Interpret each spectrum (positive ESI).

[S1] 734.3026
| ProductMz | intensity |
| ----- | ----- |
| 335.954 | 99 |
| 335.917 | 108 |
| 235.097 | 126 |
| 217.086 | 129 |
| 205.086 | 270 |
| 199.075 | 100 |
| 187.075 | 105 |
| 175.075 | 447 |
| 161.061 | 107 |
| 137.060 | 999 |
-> Ion C36H48NO15+, likely [M+NH4]+ of C36H44O15; structure open. Retention 4.8 min.
Peaks:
  137.060 C8H9O2+
  161.061 C10H9O2+
  175.075 C11H11O2+
  187.075 C12H11O2+
  199.075 C13H11O2+
  205.086 C12H13O3+
  217.086 C13H13O3+
  235.097 C13H15O4+

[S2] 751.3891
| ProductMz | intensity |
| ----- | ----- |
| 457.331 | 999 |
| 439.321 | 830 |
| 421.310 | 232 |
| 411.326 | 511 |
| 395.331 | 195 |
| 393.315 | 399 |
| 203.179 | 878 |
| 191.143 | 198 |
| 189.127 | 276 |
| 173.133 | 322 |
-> CC1(C)CCC2(C(=O)O)CCC3(C)C(=CCC4C5(C)CC(O)C(O)C(C)(C(=O)OC6OC(COC(=O)CC(=O)O)C(O)C(O)C6O)C5CCC43C)C2C1 or a close isomer (C39H58O14, [M+H]+). Retention 5.8 min.
Peaks:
  173.133 C13H17+
  189.127 C13H17O+
  191.143 C13H19O+
  203.179 C15H23+
  393.315 C28H41O+
  395.331 C28H43O+
  411.326 C28H43O2+
  421.310 C29H41O2+
  439.321 C29H43O3+
  457.331 C29H45O4+
Candidates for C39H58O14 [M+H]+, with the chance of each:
  CC1(C)CCC2(C(=O)O)CCC3(C)C(=CCC4C5(C)CC(O)C(O)C(C)(C(=O)OC6OC(COC(=O)CC(=O)O)C(O)C(O)C6O)C5CCC43C)C2C1 0.42
  none of these 0.58

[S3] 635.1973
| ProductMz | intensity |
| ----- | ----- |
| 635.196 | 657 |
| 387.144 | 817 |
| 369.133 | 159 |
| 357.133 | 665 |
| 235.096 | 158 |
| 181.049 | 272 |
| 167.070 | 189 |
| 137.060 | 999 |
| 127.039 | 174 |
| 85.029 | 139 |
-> Ion formula C30H35O15+; adduct and structure open. Retention 5.1 min.
Peaks:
  85.029 C4H5O2+
  127.039 C6H7O3+
  137.060 C8H9O2+
  167.070 C9H11O3+
  181.049 C9H9O4+
  235.096 C13H15O4+
  357.133 C20H21O6+
  369.133 C21H21O6+
  387.144 C21H23O7+
  635.196 precursor

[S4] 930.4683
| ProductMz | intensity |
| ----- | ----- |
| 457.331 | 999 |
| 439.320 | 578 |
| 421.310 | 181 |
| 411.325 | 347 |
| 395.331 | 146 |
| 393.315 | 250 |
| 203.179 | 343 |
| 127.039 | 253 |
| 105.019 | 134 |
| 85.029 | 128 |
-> Ion C45H72NO19+, likely [M+NH4]+ of C45H68O19; structure open. Retention 5.8 min.
Peaks:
  85.029 C4H5O2+
  105.019 C3H5O4+
  127.039 C6H7O3+
  203.179 C15H23+
  393.315 C28H41O+
  395.331 C28H43O+
  411.325 C28H43O2+
  421.310 C29H41O2+
  439.320 C29H43O3+
  457.331 C29H45O4+
Candidates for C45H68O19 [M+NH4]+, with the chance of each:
  3-(6'-O-Malonyl)-Glu-28-Glu Medicagenic acid (NMR), CC1(C)CCC2(C(=O)OC3OC(CO)C(O)C(O)C3O)CCC3(C)C(=CCC4C5(C)CC(O)C(OC6OC(COC(=O)CC(=O)O)C(O)C(O)C6O)C(C)(C(=O)O)C5CCC43C)C2C1 0.25
  none of these 0.75

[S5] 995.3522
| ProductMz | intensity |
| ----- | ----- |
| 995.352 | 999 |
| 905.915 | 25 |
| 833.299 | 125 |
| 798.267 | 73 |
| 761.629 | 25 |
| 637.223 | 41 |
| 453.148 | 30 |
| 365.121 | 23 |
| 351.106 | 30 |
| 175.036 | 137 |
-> Ion C48H60NaO21+, likely [M+Na]+ of C48H60O21; structure open. Class: Lignan glycosides. Retention 5.1 min.
Peaks:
  175.036 C8H8NaO3+
  351.106 C15H20NaO8+
  365.121 C16H22NaO8+
  637.223 C32H38NaO12+
  833.299 C42H50NaO16+ (C6H10O5 lost)
  995.352 precursor
Candidates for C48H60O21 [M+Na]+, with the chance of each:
  COc1cc(C(O)C(CO)Oc2c(OC)cc(C3OCC4C(c5cc(OC)c(OC(CO)C(O)c6ccc(OC7OC(CO)C(O)C(O)C7O)c(OC)c6)c(OC)c5)OCC34)cc2OC)ccc1O (in silico) 0.08
  COc1cc(C(O)C(CO)Oc2c(OC)cc(C3CC4OC(c5cc(OC)c(OC(CO)C(O)c6ccc(OC7OC(CO)C(O)C(O)C7O)c(OC)c6)c(OC)c5)CC4O3)cc2OC)ccc1O (in silico) 0.06
  none of these 0.86

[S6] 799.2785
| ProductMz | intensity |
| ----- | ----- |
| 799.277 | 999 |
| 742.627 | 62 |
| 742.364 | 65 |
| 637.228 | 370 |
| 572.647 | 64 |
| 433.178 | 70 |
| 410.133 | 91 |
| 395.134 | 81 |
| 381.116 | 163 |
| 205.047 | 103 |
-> Ion C38H48NaO17+, likely [M+Na]+ of C38H48O17; structure open. Retention 5.0 min.
Peaks:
  205.047 C9H10NaO4+
  381.116 C16H22NaO9+
  395.134 C19H23O9+
  799.277 precursor
Candidates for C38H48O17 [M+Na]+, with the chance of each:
  COc1cc(C2Oc3c(OC)cc(C=CCO)cc3C2CO)cc(OC)c1OC(CO)C(O)c1cc(OC)c(OC2OC(CO)C(O)C(O)C2O)c(OC)c1 (in silico) 0.06
  COc1cc(C2OCC3C(c4cc(OC)c(OC(CO)C(O)c5cc(OC)c(OC6OC(CO)C(O)C(O)C6O)c(OC)c5)c(OC)c4)OCC23)ccc1O (in silico) 0.05
  none of these 0.89

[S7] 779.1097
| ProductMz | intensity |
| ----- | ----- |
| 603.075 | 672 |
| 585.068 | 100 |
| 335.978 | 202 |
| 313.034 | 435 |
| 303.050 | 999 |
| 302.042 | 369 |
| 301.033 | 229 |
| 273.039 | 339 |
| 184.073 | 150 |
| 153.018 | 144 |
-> Ion C36H27O20+, likely [M+H]+ of C36H26O20; structure open. Class: Flavonoids. Retention 5.5 min.
Peaks:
  153.018 C7H5O4+
  184.073 C9H12O4+•
  273.039 C14H9O6+
  302.042 C15H10O7+•
  303.050 C15H11O7+
  313.034 C16H9O7+
  585.068 C30H17O13+ (C6H10O7 lost)
  603.075 C30H19O14+ (C6H8O6 lost)

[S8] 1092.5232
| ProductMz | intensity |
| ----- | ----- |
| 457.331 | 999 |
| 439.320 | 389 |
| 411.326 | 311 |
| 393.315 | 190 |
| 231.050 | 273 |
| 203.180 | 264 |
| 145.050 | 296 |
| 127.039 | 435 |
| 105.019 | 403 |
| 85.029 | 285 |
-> Ion C51H82NO24+, likely [M+NH4]+ of C51H78O24; structure open. Retention 5.6 min.
Peaks:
  85.029 C4H5O2+
  105.019 C3H5O4+
  127.039 C6H7O3+
  145.050 C6H9O4+
  203.180 C15H23+
  231.050 C9H11O7+
  393.315 C28H41O+
  411.326 C28H43O2+
  439.320 C29H43O3+
  457.331 C29H45O4+

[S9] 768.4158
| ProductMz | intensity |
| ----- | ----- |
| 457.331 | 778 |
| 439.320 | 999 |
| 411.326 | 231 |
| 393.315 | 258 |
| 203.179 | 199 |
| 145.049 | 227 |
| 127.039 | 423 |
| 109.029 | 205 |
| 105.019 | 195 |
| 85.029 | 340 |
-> CC1(C)CCC2(C(=O)O)CCC3(C)C(=CCC4C5(C)CC(O)C(O)C(C)(C(=O)OC6OC(COC(=O)CC(=O)O)C(O)C(O)C6O)C5CCC43C)C2C1 or a close isomer (C39H58O14, [M+NH4]+). Retention 6.1 min.
Peaks:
  85.029 C4H5O2+
  105.019 C3H5O4+
  109.029 C6H5O2+
  127.039 C6H7O3+
  145.049 C6H9O4+
  203.179 C15H23+
  393.315 C28H41O+
  411.326 C28H43O2+
  439.320 C29H43O3+
  457.331 C29H45O4+
Candidates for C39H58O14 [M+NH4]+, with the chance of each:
  CC1(C)CCC2(C(=O)O)CCC3(C)C(=CCC4C5(C)CC(O)C(O)C(C)(C(=O)OC6OC(COC(=O)CC(=O)O)C(O)C(O)C6O)C5CCC43C)C2C1 0.48
  none of these 0.52

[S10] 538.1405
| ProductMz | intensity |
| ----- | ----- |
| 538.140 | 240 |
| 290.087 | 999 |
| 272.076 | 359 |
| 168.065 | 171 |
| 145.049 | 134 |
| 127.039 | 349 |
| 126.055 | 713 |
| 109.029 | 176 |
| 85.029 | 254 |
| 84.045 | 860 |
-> Ion formula probably C20H28NO16+. Retention 5.5 min.
Peaks:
  84.045 C4H6NO+
  85.029 C4H5O2+
  109.029 C6H5O2+
  126.055 C6H8NO2+
  127.039 C6H7O3+
  145.049 C6H9O4+
  168.065 C8H10NO3+
  272.076 C11H14NO7+
  290.087 C11H16NO8+
  538.140 precursor

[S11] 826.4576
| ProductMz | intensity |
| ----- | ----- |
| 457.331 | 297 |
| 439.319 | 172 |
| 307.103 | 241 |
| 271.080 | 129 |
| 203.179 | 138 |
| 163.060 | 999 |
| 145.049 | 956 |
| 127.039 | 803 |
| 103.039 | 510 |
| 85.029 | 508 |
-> Ion C42H68NO15+, likely [M+NH4]+ of C42H64O15; structure open. Retention 5.9 min.
Peaks:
  85.029 C4H5O2+
  103.039 C4H7O3+
  127.039 C6H7O3+
  145.049 C6H9O4+
  163.060 C6H11O5+
  203.179 C15H23+
  271.080 C12H15O7+
  307.103 C12H19O9+
  439.319 C29H43O3+
  457.331 C29H45O4+

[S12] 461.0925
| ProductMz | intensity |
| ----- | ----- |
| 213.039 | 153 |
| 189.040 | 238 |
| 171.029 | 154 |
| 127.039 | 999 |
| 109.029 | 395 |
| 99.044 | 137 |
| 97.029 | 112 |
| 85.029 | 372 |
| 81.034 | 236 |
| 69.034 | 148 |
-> Ion formula probably C18H21O14+. Retention 5.5 min.
Peaks:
  69.034 C4H5O+
  81.034 C5H5O+
  85.029 C4H5O2+
  97.029 C5H5O2+
  99.044 C5H7O2+
  109.029 C6H5O2+
  127.039 C6H7O3+
  171.029 C7H7O5+
  189.040 C7H9O6+
  213.039 C9H9O6+

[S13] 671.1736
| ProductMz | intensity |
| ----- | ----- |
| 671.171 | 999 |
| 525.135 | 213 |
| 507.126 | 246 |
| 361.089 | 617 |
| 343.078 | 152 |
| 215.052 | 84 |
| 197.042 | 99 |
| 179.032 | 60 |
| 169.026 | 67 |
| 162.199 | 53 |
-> Ion C34H32NaO13+, likely [M+Na]+ of C34H32O13; structure open. Class: Organooxygen compounds. Retention 5.2 min.
Peaks:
  169.026 C9H6NaO2+
  179.032 C7H8NaO4+
  197.042 C7H10NaO5+
  215.052 C7H12NaO6+
  343.078 C16H16NaO7+
  361.089 C16H18NaO8+
  507.126 C25H24NaO10+ (C9H8O3 lost)
  525.135 C25H26NaO11+ (C9H6O2 lost)
  671.171 precursor

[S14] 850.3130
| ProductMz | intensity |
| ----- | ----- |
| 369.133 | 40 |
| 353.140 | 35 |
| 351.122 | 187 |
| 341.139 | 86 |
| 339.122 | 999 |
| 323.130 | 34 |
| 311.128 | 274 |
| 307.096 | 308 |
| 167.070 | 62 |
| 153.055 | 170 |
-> Ion C40H52NO19+, likely [M+NH4]+ of C40H48O19; structure open. Retention 5.1 min.
Peaks:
  153.055 C8H9O3+
  167.070 C9H11O3+
  307.096 C19H15O4+
  311.128 C19H19O4+
  339.122 C20H19O5+
  341.139 C20H21O5+
  351.122 C21H19O5+

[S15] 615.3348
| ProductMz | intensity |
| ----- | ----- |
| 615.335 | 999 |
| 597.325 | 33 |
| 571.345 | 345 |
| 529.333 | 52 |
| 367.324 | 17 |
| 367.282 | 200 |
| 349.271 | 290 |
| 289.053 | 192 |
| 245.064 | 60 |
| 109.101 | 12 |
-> Ion C29H52NaO12+, likely [M+Na]+ of C29H52O12; structure open. Retention 5.8 min.
Peaks:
  245.064 C8H14NaO7+
  289.053 C9H14NaO9+
  349.271 C20H38NaO3+
  367.282 C20H40NaO4+
  529.333 C26H50NaO9+ (C3H2O3 lost)
  571.345 C28H52NaO10+ (CO2 lost)
  597.325 C29H50NaO11+ (H2O lost)
  615.335 precursor

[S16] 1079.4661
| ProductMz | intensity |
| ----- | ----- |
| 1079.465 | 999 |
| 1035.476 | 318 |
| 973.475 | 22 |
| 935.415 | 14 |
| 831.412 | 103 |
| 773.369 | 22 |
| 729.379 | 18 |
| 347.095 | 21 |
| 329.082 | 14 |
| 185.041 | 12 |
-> Ion C51H76NaO23+, likely [M+Na]+ of C51H76O23; structure open. Class: Prenol lipids. Retention 6.0 min.
Peaks:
  329.082 C21H13O4+
  347.095 C12H20NaO10+
  973.475 C49H74NaO18+ (C2H2O5 lost)
  1035.476 C50H76NaO21+ (CO2 lost)
  1079.465 precursor

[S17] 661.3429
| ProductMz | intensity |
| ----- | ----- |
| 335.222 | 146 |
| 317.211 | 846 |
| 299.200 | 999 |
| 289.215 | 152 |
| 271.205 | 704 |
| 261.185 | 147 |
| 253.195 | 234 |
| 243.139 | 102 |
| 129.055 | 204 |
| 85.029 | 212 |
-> Ion C32H53O14+, likely [M+H]+ of C32H52O14; structure open. Class: Prenol lipids. Retention 4.9 min.
Peaks:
  85.029 C4H5O2+
  129.055 C6H9O3+
  243.139 C16H19O2+
  253.195 C19H25+
  261.185 C17H25O2+
  271.205 C19H27O+
  299.200 C20H27O2+
  317.211 C20H29O3+
  335.222 C20H31O4+

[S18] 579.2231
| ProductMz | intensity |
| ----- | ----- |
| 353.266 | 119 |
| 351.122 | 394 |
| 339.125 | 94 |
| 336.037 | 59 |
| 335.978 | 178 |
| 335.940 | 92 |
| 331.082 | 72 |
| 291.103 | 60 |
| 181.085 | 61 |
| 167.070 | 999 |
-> Not annotated. Retention 5.4 min.

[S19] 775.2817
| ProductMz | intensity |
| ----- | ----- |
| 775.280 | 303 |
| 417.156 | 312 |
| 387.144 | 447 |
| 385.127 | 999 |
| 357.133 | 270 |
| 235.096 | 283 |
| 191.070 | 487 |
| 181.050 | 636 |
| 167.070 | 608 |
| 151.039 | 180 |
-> Ion formula C38H47O17+; adduct and structure open. Class: Lignan glycosides. Retention 5.1 min.
Peaks:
  151.039 C8H7O3+
  167.070 C9H11O3+
  181.050 C9H9O4+
  191.070 C11H11O3+
  235.096 C13H15O4+
  357.133 C20H21O6+
  385.127 C21H21O7+
  387.144 C21H23O7+
  417.156 C22H25O8+
  775.280 precursor

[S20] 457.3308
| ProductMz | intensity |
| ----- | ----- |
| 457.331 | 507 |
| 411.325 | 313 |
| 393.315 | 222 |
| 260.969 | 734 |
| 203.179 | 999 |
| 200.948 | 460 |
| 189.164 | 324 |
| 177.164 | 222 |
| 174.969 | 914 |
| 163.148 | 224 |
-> Ion formula C29H45O4+; adduct and structure open. Possibly formed in the source. Retention 6.1 min.
Peaks:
  163.148 C12H19+
  177.164 C13H21+
  189.164 C14H21+
  203.179 C15H23+
  393.315 C28H41O+ (CH2O2 + H2O lost)
  411.325 C28H43O2+ (CH2O2 lost)
  457.331 precursor

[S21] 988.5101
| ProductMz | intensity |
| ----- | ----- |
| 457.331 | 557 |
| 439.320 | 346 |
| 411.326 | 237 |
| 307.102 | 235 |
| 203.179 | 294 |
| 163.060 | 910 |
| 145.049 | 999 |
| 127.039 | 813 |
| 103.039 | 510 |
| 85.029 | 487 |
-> Ion C48H78NO20+, likely [M+NH4]+ of C48H74O20; structure open. Retention 5.9 min.
Peaks:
  85.029 C4H5O2+
  103.039 C4H7O3+
  127.039 C6H7O3+
  145.049 C6H9O4+
  163.060 C6H11O5+
  203.179 C15H23+
  307.102 C12H19O9+
  411.326 C28H43O2+
  439.320 C29H43O3+
  457.331 C29H45O4+

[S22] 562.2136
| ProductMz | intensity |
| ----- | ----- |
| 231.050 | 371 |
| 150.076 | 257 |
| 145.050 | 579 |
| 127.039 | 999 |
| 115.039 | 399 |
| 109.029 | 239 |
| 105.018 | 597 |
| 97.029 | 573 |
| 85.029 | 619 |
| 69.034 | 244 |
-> Ion formula C24H36NO14+; adduct and structure open. Retention 5.2 min.
Peaks:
  69.034 C4H5O+
  85.029 C4H5O2+
  97.029 C5H5O2+
  105.018 C3H5O4+
  109.029 C6H5O2+
  115.039 C5H7O3+
  127.039 C6H7O3+
  145.050 C6H9O4+
  150.076 C5H12NO4+
  231.050 C9H11O7+

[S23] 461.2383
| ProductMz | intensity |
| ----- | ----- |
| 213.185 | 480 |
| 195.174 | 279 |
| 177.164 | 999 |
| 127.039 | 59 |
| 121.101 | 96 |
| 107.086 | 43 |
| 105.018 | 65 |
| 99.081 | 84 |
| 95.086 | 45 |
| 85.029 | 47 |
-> Ion formula C22H37O10+; adduct and structure open. Retention 5.0 min.
Peaks:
  85.029 C4H5O2+
  95.086 C7H11+
  99.081 C6H11O+
  105.018 C3H5O4+
  107.086 C8H11+
  121.101 C9H13+
  127.039 C6H7O3+
  177.164 C13H21+
  195.174 C13H23O+
  213.185 C13H25O2+

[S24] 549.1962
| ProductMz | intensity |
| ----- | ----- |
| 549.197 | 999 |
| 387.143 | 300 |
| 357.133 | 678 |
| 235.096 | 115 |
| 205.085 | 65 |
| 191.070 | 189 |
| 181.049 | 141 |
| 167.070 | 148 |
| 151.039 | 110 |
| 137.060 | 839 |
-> Ion formula C27H33O12+; adduct and structure open. Class: Lignan glycosides. Retention 4.9 min.
Peaks:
  137.060 C8H9O2+
  151.039 C8H7O3+
  167.070 C9H11O3+
  181.049 C9H9O4+
  191.070 C11H11O3+
  205.085 C12H13O3+
  235.096 C13H15O4+
  357.133 C20H21O6+ (C7H12O6 lost)
  387.143 C21H23O7+ (C6H10O5 lost)
  549.197 precursor

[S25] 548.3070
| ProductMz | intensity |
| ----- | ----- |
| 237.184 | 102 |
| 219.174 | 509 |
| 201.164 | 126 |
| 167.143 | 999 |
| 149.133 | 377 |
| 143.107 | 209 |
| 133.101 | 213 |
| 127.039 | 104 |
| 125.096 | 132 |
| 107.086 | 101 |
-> Ion C26H46NO11+, likely [M+NH4]+ of C26H42O11; structure open. Retention 5.4 min.
Peaks:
  107.086 C8H11+
  125.096 C8H13O+
  127.039 C6H7O3+
  133.101 C10H13+
  143.107 C8H15O2+
  149.133 C11H17+
  167.143 C11H19O+
  201.164 C15H21+
  219.174 C15H23O+
  237.184 C15H25O2+

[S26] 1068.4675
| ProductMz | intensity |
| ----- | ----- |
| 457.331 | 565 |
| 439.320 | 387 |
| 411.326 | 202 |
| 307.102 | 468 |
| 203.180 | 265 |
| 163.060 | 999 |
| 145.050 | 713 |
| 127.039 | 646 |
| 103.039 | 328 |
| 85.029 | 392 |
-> Ion C48H78NO23S+, likely [M+NH4]+ of C48H74O23S; structure open. Retention 5.8 min.
Peaks:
  85.029 C4H5O2+
  103.039 C4H7O3+
  127.039 C6H7O3+
  145.050 C6H9O4+
  163.060 C6H11O5+
  203.180 C15H23+
  307.102 C12H19O9+
  411.326 C28H43O2+
  439.320 C29H43O3+
  457.331 C29H45O4+

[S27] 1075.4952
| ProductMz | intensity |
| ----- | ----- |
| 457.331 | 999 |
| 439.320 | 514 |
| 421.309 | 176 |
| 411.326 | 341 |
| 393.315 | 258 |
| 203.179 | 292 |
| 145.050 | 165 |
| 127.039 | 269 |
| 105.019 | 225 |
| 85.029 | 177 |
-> Ion C51H79O24+, likely [M+H]+ of C51H78O24; structure open. Retention 5.5 min.
Peaks:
  85.029 C4H5O2+
  105.019 C3H5O4+
  127.039 C6H7O3+
  145.050 C6H9O4+
  203.179 C15H23+
  393.315 C28H41O+
  411.326 C28H43O2+
  421.309 C29H41O2+
  439.320 C29H43O3+
  457.331 C29H45O4+

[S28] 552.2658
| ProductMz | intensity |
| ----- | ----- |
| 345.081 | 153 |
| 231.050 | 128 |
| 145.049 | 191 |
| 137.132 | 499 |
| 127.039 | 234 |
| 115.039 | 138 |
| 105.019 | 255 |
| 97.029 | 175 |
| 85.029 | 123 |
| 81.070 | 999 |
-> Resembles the [M+NH4]+ spectrum of Linalyl beta-vicianoside (C=CC(C)(CCC=C(C)C)OC1OC(COC2OCC(O)C(O)C2O)C(O)C(O)C1O, m/z 466.2647); the precursor differs by +C3H2O3. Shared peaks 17, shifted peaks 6. Formula C24H38O13, [M+NH4]+. Reads as a malonyl group added. Treat the relationship as a lead only. Retention 5.7 min.
Peaks:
  81.070 C6H9+
  85.029 C4H5O2+
  97.029 C5H5O2+
  115.039 C5H7O3+
  127.039 C6H7O3+
  137.132 C10H17+
  145.049 C6H9O4+
  231.050 C9H11O7+

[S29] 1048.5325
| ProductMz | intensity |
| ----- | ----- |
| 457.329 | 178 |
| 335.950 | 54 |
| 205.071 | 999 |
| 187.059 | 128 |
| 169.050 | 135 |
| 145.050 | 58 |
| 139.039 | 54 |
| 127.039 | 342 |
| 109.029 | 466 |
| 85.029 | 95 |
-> Ion C50H82NO22+, likely [M+NH4]+ of C50H78O22; structure open. Class: Prenol lipids. Retention 5.3 min.
Peaks:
  85.029 C4H5O2+
  109.029 C6H5O2+
  127.039 C6H7O3+
  139.039 C7H7O3+
  145.050 C6H9O4+
  169.050 C8H9O4+
  205.071 C8H13O6+
  457.329 C29H45O4+

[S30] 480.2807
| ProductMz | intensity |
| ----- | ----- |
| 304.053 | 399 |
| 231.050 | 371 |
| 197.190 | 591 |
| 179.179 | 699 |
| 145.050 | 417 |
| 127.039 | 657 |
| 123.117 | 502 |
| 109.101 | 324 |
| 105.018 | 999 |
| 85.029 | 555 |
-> Ion C22H42NO10+, likely [M+NH4]+ of C22H38O10; structure open. Retention 5.0 min.
Peaks:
  85.029 C4H5O2+
  105.018 C3H5O4+
  109.101 C8H13+
  123.117 C9H15+
  127.039 C6H7O3+
  145.050 C6H9O4+
  179.179 C13H23+
  197.190 C13H25O+
  231.050 C9H11O7+

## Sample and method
Species: Symphyotrichum dumosum
Acquired on: Orbitrap Fusion
Run details: setting: botanical garden, adult live plants; material: stem
Dataset: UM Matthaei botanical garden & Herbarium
Keywords: Plant peptides
Accession: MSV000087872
